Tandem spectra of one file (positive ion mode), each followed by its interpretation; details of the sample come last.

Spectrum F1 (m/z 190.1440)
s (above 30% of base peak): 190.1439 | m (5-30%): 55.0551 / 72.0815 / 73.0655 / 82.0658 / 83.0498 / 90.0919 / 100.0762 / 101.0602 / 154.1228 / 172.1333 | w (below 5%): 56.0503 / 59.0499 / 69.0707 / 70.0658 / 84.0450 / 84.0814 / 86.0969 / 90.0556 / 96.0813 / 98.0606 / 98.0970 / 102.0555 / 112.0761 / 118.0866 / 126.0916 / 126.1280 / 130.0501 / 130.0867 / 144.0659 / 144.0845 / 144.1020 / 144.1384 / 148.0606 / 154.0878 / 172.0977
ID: Ion C9H20NO3+, likely [M+H]+ of C9H19NO3; structure open. Confidence 0.99. tR 0.4 min.
Structure candidates for C9H19NO3 [M+H]+, most likely first: CC(O)C(C)NCCCCC(=O)O (in silico), p=8%; 5-(4-hydroxybutylamino)pentanoic acid, O=C(O)CCCCNCCCCO, p=7%; other, p=85%
Fragment ions: m/z 190.1439 C9H20NO3+ precursor; m/z 172.1333 C9H18NO2+ (H2O lost); m/z 154.1228 C9H16NO+ (2 H2O lost); m/z 144.1384 C8H18NO+ (CH2O2 lost); m/z 144.1020 C7H14NO2+ (C2H6O lost); m/z 130.0867 C6H12NO2+ (C3H8O lost); m/z 126.1280 C8H16N+ (CH2O2 + H2O lost); m/z 126.0916 C7H12NO+ (C2H8O2 lost); m/z 118.0866 C5H12NO2+ (C4H8O lost); m/z 112.0761 C6H10NO+ (C3H10O2 lost); m/z 101.0602 C5H9O2+ (C4H11NO lost); m/z 100.0762 C5H10NO+ (C4H10O2 lost); m/z 90.0919 C4H12NO+ (C5H8O2 lost); m/z 84.0814 C5H10N+ (C4H10O3 lost); m/z 84.0450 C4H6NO+ (C5H14O2 lost); m/z 83.0498 C5H7O+ (C4H13NO2 lost); m/z 82.0658 C5H8N+ (C4H12O3 lost); m/z 73.0655 C4H9O+ (C5H11NO2 lost); m/z 72.0815 C4H10N+ (C5H10O3 lost); m/z 70.0658 C4H8N+ (C5H12O3 lost); m/z 59.0499 C3H7O+ (C6H13NO2 lost); m/z 56.0503 C3H6N+ (C6H14O3 lost); m/z 55.0551 C4H7+ (C5H13NO3 lost)

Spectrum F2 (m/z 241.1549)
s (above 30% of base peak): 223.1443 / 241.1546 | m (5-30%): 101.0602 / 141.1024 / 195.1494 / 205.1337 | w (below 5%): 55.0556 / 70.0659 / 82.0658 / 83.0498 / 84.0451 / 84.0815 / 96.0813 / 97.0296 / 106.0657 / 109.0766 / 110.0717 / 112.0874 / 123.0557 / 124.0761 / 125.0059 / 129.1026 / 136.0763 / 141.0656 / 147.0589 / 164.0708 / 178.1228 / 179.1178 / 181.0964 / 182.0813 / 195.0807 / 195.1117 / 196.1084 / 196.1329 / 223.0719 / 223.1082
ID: Composition C12H21N2O3+; not identified further. Confidence 0.99. tR 0.4 min.
Structure candidates for C12H20N2O3 [M+H]+, most likely first: O=C(O)CCCCN1CCCC2C(=O)NCC21, p=17%; other, p=83%
Fragment ions: m/z 241.1546 C12H21N2O3+ precursor; m/z 223.1443 C12H19N2O2+ (H2O lost); m/z 205.1337 C12H17N2O+ (2 H2O lost); m/z 195.1494 C11H19N2O+ (CH2O2 lost); m/z 179.1178 C10H15N2O+ (C2H6O2 lost); m/z 141.1024 C7H13N2O+ (C5H8O2 lost); m/z 141.0656 C6H9N2O2+ (C6H12O lost); m/z 124.0761 C7H10NO+ (C5H11NO2 lost); m/z 101.0602 C5H9O2+ (C7H12N2O lost); m/z 96.0813 C6H10N+ (C6H11NO3 lost); m/z 84.0815 C5H10N+ (C7H11NO3 lost); m/z 70.0659 C4H8N+ (C8H13NO3 lost)

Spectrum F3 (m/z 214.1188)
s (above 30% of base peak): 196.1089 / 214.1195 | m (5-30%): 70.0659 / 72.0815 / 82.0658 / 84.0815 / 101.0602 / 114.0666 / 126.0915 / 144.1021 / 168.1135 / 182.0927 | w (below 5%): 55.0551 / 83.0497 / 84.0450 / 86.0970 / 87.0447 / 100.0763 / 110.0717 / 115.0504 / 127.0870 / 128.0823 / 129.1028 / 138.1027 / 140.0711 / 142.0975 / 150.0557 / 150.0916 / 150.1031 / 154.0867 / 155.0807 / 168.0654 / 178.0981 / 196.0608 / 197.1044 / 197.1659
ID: Ion C9H16N3O3+, likely [M+H]+ of C9H15N3O3; structure open. Class: Carboxylic acids and derivatives. Confidence 0.82. tR 0.4 min.
Structure candidates for C9H15N3O3 [M+H]+, most likely first: CC(C)C(NC(=O)C=CC(=N)N)C(=O)O (in silico), p=15%; other, p=85%
Fragment ions: m/z 214.1195 C9H16N3O3+ precursor; m/z 196.1089 C9H14N3O2+ (H2O lost); m/z 182.0927 C8H12N3O2+ (CH4O lost); m/z 178.0981 C9H12N3O+ (2 H2O lost); m/z 168.1135 C8H14N3O+ (CH2O2 lost); m/z 168.0654 C8H10NO3+ (CH6N2 lost); m/z 154.0867 C8H12NO2+ (CH4N2O lost); m/z 150.1031 C8H12N3+ (CH2O2 + H2O lost); m/z 144.1021 C7H14NO2+ (C2H2N2O lost); m/z 142.0975 C6H12N3O+ (C3H4O2 lost); m/z 140.0711 C7H10NO2+ (C2H6N2O lost); m/z 138.1027 C7H12N3+ (C2H4O3 lost); m/z 127.0870 C6H11N2O+ (C3H5NO2 lost); m/z 126.0915 C7H12NO+ (C2H4N2O2 lost); m/z 115.0504 C4H7N2O2+ (C5H9NO lost); m/z 114.0666 C4H8N3O+ (C5H8O2 lost); m/z 110.0717 C5H8N3+ (C4H8O3 lost); m/z 101.0602 C5H9O2+ (C4H7N3O lost); m/z 100.0763 C5H10NO+ (C4H6N2O2 lost); m/z 87.0447 C4H7O2+ (C5H9N3O lost); m/z 84.0815 C5H10N+ (C4H6N2O3 lost); m/z 84.0450 C4H6NO+ (C5H10N2O2 lost); m/z 83.0497 C5H7O+ (C4H9N3O2 lost); m/z 82.0658 C5H8N+ (C4H8N2O3 lost); m/z 72.0815 C4H10N+ (C5H6N2O3 lost); m/z 70.0659 C4H8N+ (C5H8N2O3 lost); m/z 55.0551 C4H7+ (C5H9N3O3 lost)

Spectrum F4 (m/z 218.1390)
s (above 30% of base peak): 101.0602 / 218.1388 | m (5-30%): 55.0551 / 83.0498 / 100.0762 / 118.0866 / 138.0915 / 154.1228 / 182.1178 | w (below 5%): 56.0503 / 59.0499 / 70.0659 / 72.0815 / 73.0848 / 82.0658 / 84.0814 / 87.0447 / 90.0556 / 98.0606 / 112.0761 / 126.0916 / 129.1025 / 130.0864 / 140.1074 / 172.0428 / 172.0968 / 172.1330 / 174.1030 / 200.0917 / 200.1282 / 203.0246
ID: Composition C10H20NO4+; not identified further. Confidence 1.00. tR 0.4 min.
Fragment ions: m/z 218.1388 C10H20NO4+ precursor; m/z 182.1178 C10H16NO2+ (2 H2O lost); m/z 154.1228 C9H16NO+ (CH2O2 + H2O lost); m/z 138.0915 C8H12NO+ (C2H8O3 lost); m/z 126.0916 C7H12NO+ (C3H8O3 lost); m/z 118.0866 C5H12NO2+ (C5H8O2 lost); m/z 112.0761 C6H10NO+ (C4H10O3 lost); m/z 101.0602 C5H9O2+ (C5H11NO2 lost); m/z 100.0762 C5H10NO+ (C5H10O3 lost); m/z 84.0814 C5H10N+ (C5H10O4 lost); m/z 83.0498 C5H7O+ (C5H13NO3 lost); m/z 72.0815 C4H10N+ (C6H10O4 lost); m/z 59.0499 C3H7O+ (C7H13NO3 lost); m/z 55.0551 C4H7+ (C6H13NO4 lost)

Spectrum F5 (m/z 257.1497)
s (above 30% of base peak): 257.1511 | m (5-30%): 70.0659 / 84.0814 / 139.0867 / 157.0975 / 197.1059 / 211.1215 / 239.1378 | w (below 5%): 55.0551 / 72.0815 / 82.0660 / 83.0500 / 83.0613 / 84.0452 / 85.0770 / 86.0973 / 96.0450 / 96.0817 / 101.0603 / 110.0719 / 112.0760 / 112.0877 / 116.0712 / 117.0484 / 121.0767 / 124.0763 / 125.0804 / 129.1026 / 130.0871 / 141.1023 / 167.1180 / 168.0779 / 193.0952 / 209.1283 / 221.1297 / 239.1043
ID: Ion formula probably C12H21N2O4+. Confidence 0.70. tR 0.4 min.
Fragment ions: m/z 257.1511 C12H21N2O4+ precursor; m/z 221.1297 C12H17N2O2+ (2 H2O lost); m/z 211.1215 C11H17NO3+•; m/z 209.1283 C11H17N2O2+ (CH4O2 lost); m/z 197.1059 C10H15NO3+•; m/z 168.0779 C9H12O3+•; m/z 167.1180 C9H15N2O+ (C3H6O3 lost); m/z 157.0975 C7H13N2O2+ (C5H8O2 lost); m/z 141.1023 C7H13N2O+ (C5H8O3 lost); m/z 139.0867 C7H11N2O+ (C5H10O3 lost); m/z 130.0871 C6H12NO2+ (C6H9NO2 lost); m/z 129.1026 C6H13N2O+ (C6H8O3 lost); m/z 124.0763 C7H10NO+ (C5H11NO3 lost); m/z 121.0767 C7H9N2+ (C5H12O4 lost); m/z 116.0712 C5H10NO2+ (C7H11NO2 lost); m/z 112.0760 C6H10NO+ (C6H11NO3 lost); m/z 101.0603 C5H9O2+ (C7H12N2O2 lost); m/z 96.0817 C6H10N+ (C6H11NO4 lost); m/z 96.0450 C5H6NO+ (C7H15NO3 lost); m/z 86.0973 C5H12N+ (C7H9NO4 lost); m/z 85.0770 C4H9N2+ (C8H12O4 lost); m/z 84.0814 C5H10N+ (C7H11NO4 lost); m/z 84.0452 C4H6NO+ (C8H15NO3 lost); m/z 83.0613 C4H7N2+ (C8H14O4 lost); m/z 83.0500 C5H7O+ (C7H14N2O3 lost); m/z 82.0660 C5H8N+ (C7H13NO4 lost); m/z 72.0815 C4H10N+ (C8H11NO4 lost); m/z 70.0659 C4H8N+ (C8H13NO4 lost); m/z 55.0551 C4H7+

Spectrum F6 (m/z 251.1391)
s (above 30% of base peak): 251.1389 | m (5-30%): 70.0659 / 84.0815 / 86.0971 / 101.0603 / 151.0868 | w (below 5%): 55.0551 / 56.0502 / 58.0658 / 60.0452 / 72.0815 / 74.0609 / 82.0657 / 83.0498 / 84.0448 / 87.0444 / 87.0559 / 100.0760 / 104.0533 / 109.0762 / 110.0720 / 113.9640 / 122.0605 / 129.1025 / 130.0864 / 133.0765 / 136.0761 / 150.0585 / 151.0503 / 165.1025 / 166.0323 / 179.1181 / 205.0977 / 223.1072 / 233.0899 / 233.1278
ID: Composition C13H19N2O3+; not identified further. Confidence 0.92. tR 0.4 min.
Fragment ions: m/z 251.1389 C13H19N2O3+ precursor; m/z 205.0977 C11H13N2O2+ (C2H6O lost); m/z 179.1181 C10H15N2O+ (C3H4O2 lost); m/z 165.1025 C9H13N2O+ (C4H6O2 lost); m/z 151.0868 C8H11N2O+ (C5H8O2 lost); m/z 151.0503 C7H7N2O2+ (C6H12O lost); m/z 136.0761 C8H10NO+ (C5H9NO2 lost); m/z 133.0765 C8H9N2+ (C5H10O3 lost); m/z 130.0864 C6H12NO2+ (C7H7NO lost); m/z 129.1025 C6H13N2O+ (C7H6O2 lost); m/z 122.0605 C7H8NO+ (C6H11NO2 lost); m/z 109.0762 C6H9N2+ (C7H10O3 lost); m/z 101.0603 C5H9O2+ (C8H10N2O lost); m/z 100.0760 C5H10NO+ (C8H9NO2 lost); m/z 87.0559 C3H7N2O+ (C10H12O2 lost); m/z 87.0444 C4H7O2+ (C9H12N2O lost); m/z 86.0971 C5H12N+ (C8H7NO3 lost); m/z 84.0815 C5H10N+ (C8H9NO3 lost); m/z 84.0448 C4H6NO+ (C9H13NO2 lost); m/z 83.0498 C5H7O+ (C8H12N2O2 lost); m/z 82.0657 C5H8N+ (C8H11NO3 lost); m/z 74.0609 C3H8NO+ (C10H11NO2 lost); m/z 72.0815 C4H10N+ (C9H9NO3 lost); m/z 70.0659 C4H8N+ (C9H11NO3 lost); m/z 60.0452 C2H6NO+ (C11H13NO2 lost); m/z 58.0658 C3H8N+ (C10H11NO3 lost); m/z 56.0502 C3H6N+ (C10H13NO3 lost); m/z 55.0551 C4H7+ (C9H12N2O3 lost)

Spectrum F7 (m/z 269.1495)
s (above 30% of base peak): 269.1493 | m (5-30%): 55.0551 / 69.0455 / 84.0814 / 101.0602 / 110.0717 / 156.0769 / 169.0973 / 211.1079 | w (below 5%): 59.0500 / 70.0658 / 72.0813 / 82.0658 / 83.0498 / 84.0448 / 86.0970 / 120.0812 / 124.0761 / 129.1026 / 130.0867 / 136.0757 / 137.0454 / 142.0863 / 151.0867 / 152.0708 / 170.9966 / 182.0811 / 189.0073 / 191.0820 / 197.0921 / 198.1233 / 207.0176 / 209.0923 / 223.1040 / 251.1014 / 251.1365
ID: Ion formula probably C13H21N2O4+. Confidence 0.81. tR 0.5 min.
Fragment ions: m/z 269.1493 C13H21N2O4+ precursor; m/z 211.1079 C10H15N2O3+ (C3H6O lost); m/z 209.0923 C10H13N2O3+ (C3H8O lost); m/z 197.0921 C9H13N2O3+ (C4H8O lost); m/z 191.0820 C10H11N2O2+ (C3H10O2 lost); m/z 169.0973 C8H13N2O2+ (C5H8O2 lost); m/z 152.0708 C8H10NO2+ (C5H11NO2 lost); m/z 151.0867 C8H11N2O+ (C5H10O3 lost); m/z 136.0757 C8H10NO+ (C5H11NO3 lost); m/z 130.0867 C6H12NO2+ (C7H9NO2 lost); m/z 129.1026 C6H13N2O+ (C7H8O3 lost); m/z 124.0761 C7H10NO+ (C6H11NO3 lost); m/z 120.0812 C8H10N+ (C5H11NO4 lost); m/z 101.0602 C5H9O2+ (C8H12N2O2 lost); m/z 86.0970 C5H12N+ (C8H9NO4 lost); m/z 84.0814 C5H10N+ (C8H11NO4 lost); m/z 83.0498 C5H7O+ (C8H14N2O3 lost); m/z 82.0658 C5H8N+ (C8H13NO4 lost); m/z 70.0658 C4H8N+ (C9H13NO4 lost); m/z 69.0455 C3H5N2+; m/z 59.0500 C3H7O+; m/z 55.0551 C4H7+

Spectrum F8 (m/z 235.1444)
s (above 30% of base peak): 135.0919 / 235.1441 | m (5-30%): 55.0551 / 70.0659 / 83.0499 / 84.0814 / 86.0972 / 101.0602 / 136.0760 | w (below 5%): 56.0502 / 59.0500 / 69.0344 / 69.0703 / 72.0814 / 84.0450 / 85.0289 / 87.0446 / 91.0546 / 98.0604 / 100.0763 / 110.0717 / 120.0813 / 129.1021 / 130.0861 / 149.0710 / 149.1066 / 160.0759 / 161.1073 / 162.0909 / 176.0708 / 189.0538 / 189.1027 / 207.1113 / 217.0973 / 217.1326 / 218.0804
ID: Composition C13H19N2O2+; not identified further. Confidence 0.94. tR 0.5 min.
Fragment ions: m/z 235.1441 C13H19N2O2+ precursor; m/z 189.1027 C11H13N2O+ (C2H6O lost); m/z 136.0760 C8H10NO+ (C5H9NO lost); m/z 135.0919 C8H11N2+ (C5H8O2 lost); m/z 130.0861 C6H12NO2+ (C7H7N lost); m/z 129.1021 C6H13N2O+ (C7H6O lost); m/z 120.0813 C8H10N+ (C5H9NO2 lost); m/z 101.0602 C5H9O2+ (C8H10N2 lost); m/z 98.0604 C5H8NO+ (C8H11NO lost); m/z 87.0446 C4H7O2+ (C9H12N2 lost); m/z 86.0972 C5H12N+ (C8H7NO2 lost); m/z 84.0814 C5H10N+ (C8H9NO2 lost); m/z 84.0450 C4H6NO+ (C9H13NO lost); m/z 83.0499 C5H7O+ (C8H12N2O lost); m/z 72.0814 C4H10N+ (C9H9NO2 lost); m/z 70.0659 C4H8N+ (C9H11NO2 lost); m/z 59.0500 C3H7O+ (C10H12N2O lost); m/z 56.0502 C3H6N+ (C10H13NO2 lost); m/z 55.0551 C4H7+ (C9H12N2O2 lost)

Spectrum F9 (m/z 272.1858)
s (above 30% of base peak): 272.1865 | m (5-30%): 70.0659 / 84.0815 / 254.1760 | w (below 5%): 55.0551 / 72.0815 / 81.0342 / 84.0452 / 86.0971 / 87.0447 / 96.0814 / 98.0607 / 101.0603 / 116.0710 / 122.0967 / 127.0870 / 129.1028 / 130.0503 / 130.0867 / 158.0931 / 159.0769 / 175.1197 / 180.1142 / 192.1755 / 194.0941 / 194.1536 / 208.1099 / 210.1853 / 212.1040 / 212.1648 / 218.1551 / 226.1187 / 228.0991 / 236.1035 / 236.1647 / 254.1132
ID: Ion C14H26NO4+, likely [M+H]+ of C14H25NO4; structure open. Confidence 0.78. tR 0.5 min.
Fragment ions: m/z 272.1865 C14H26NO4+ precursor; m/z 254.1760 C14H24NO3+ (H2O lost); m/z 236.1647 C14H22NO2+ (2 H2O lost); m/z 218.1551 C14H20NO+ (3 H2O lost); m/z 212.1648 C12H22NO2+ (C2H4O2 lost); m/z 210.1853 C13H24NO+ (CH2O3 lost); m/z 208.1099 C12H16O3+•; m/z 194.1536 C12H20NO+ (C2H6O3 lost); m/z 192.1755 C13H22N+ (CH4O4 lost); m/z 130.0867 C6H12NO2+ (C8H14O2 lost); m/z 130.0503 C5H8NO3+ (C9H18O lost); m/z 122.0967 C8H12N+ (C6H14O4 lost); m/z 116.0710 C5H10NO2+ (C9H16O2 lost); m/z 101.0603 C5H9O2+ (C9H17NO2 lost); m/z 98.0607 C5H8NO+ (C9H18O3 lost); m/z 96.0814 C6H10N+ (C8H16O4 lost); m/z 87.0447 C4H7O2+ (C10H19NO2 lost); m/z 86.0971 C5H12N+ (C9H14O4 lost); m/z 84.0815 C5H10N+ (C9H16O4 lost); m/z 84.0452 C4H6NO+ (C10H20O3 lost); m/z 81.0342 C5H5O+ (C9H21NO3 lost); m/z 72.0815 C4H10N+; m/z 70.0659 C4H8N+; m/z 55.0551 C4H7+

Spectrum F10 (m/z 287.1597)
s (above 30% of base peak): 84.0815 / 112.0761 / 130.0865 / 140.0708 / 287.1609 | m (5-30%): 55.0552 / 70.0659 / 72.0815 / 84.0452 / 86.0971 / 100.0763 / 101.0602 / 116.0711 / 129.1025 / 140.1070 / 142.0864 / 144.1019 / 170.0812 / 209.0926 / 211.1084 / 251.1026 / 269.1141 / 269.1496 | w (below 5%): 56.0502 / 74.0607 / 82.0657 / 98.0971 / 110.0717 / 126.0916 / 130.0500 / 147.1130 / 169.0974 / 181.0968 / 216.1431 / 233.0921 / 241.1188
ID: Ion C13H23N2O5+, likely [M+H]+ of C13H22N2O5; structure open. Class: Carboxylic acids and derivatives. Confidence 0.80. tR 0.5 min.
Fragment ions: m/z 287.1609 C13H23N2O5+ precursor; m/z 269.1496 C13H21N2O4+ (H2O lost); m/z 241.1188 C11H17N2O4+ (C2H6O lost); m/z 211.1084 C10H15N2O3+ (C3H8O2 lost); m/z 209.0926 C10H13N2O3+ (C3H10O2 lost); m/z 170.0812 C8H12NO3+ (C5H11NO2 lost); m/z 144.1019 C7H14NO2+ (C6H9NO3 lost); m/z 142.0864 C7H12NO2+ (C6H11NO3 lost); m/z 140.1070 C8H14NO+ (C5H9NO4 lost); m/z 140.0708 C7H10NO2+ (C6H13NO3 lost); m/z 130.0865 C6H12NO2+ (C7H11NO3 lost); m/z 129.1025 C6H13N2O+ (C7H10O4 lost); m/z 126.0916 C7H12NO+ (C6H11NO4 lost); m/z 116.0711 C5H10NO2+ (C8H13NO3 lost); m/z 112.0761 C6H10NO+ (C7H13NO4 lost); m/z 101.0602 C5H9O2+ (C8H14N2O3 lost); m/z 100.0763 C5H10NO+ (C8H13NO4 lost); m/z 86.0971 C5H12N+; m/z 84.0815 C5H10N+; m/z 84.0452 C4H6NO+; m/z 82.0657 C5H8N+; m/z 74.0607 C3H8NO+; m/z 72.0815 C4H10N+; m/z 70.0659 C4H8N+; m/z 56.0502 C3H6N+; m/z 55.0552 C4H7+

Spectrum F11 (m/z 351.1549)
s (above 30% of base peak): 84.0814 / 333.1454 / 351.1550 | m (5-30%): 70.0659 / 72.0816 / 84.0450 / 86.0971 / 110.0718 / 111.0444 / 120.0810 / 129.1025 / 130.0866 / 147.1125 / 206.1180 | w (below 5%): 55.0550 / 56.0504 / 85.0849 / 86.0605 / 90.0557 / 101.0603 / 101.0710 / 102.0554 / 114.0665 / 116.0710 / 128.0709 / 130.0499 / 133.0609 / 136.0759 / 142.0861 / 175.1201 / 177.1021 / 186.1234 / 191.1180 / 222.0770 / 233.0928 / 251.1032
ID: Formula C17H22N2O6 ([M+H]+), rings plus double bonds: 8. No structure assigned. tR 0.5 min.
Fragment ions: m/z 351.1550 C17H23N2O6+ precursor; m/z 333.1454 C17H21N2O5+ (H2O lost); m/z 251.1032 C12H15N2O4+ (C5H8O2 lost); m/z 206.1180 C12H16NO2+ (C5H7NO4 lost); m/z 191.1180 C11H15N2O+ (C6H8O5 lost); m/z 177.1021 C10H13N2O+ (C7H10O5 lost); m/z 147.1125 C6H15N2O2+; m/z 142.0861 C7H12NO2+; m/z 130.0866 C6H12NO2+; m/z 130.0499 C5H8NO3+; m/z 129.1025 C6H13N2O+; m/z 120.0810 C8H10N+; m/z 116.0710 C5H10NO2+; m/z 111.0444 C6H7O2+; m/z 102.0554 C4H8NO2+; m/z 101.0710 C4H9N2O+; m/z 101.0603 C5H9O2+; m/z 86.0971 C5H12N+; m/z 84.0814 C5H10N+; m/z 84.0450 C4H6NO+; m/z 72.0816 C4H10N+; m/z 70.0659 C4H8N+; m/z 56.0504 C3H6N+

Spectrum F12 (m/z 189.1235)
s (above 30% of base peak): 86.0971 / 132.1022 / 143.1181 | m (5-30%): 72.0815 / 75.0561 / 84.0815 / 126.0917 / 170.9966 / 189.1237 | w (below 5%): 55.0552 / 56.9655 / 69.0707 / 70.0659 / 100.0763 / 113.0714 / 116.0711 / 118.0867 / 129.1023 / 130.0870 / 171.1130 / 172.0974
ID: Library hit: Gly-Ile; C8H16N2O3; [M+H]+; CCC(C)C(N=C(O)CN)C(=O)O. The spectrum does not separate it from Gly-Leu (CC(C)CC(NC(=O)CN)C(=O)O). tR 0.5 min.
Fragment ions: m/z 189.1237 C8H17N2O3+ precursor; m/z 171.1130 C8H15N2O2+ (H2O lost); m/z 143.1181 C7H15N2O+ (CH2O2 lost); m/z 132.1022 C6H14NO2+ (C2H3NO lost); m/z 86.0971 C5H12N+ (C3H5NO3 lost); m/z 75.0561 C2H7N2O+ (C6H10O2 lost); m/z 69.0707 C5H9+ (C3H8N2O3 lost)

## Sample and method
Species: Homo sapiens
Acquired on: Q Exactive
Time: visit T2
Extract: methanol-water (1:1)
Clinical group: rheumatoid arthritis
Treatment: anti-inflammatory diet
Method: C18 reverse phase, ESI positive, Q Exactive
Material: feces
Data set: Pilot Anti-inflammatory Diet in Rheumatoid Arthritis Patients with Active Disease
Tags: rheumatoid arthritis, diet
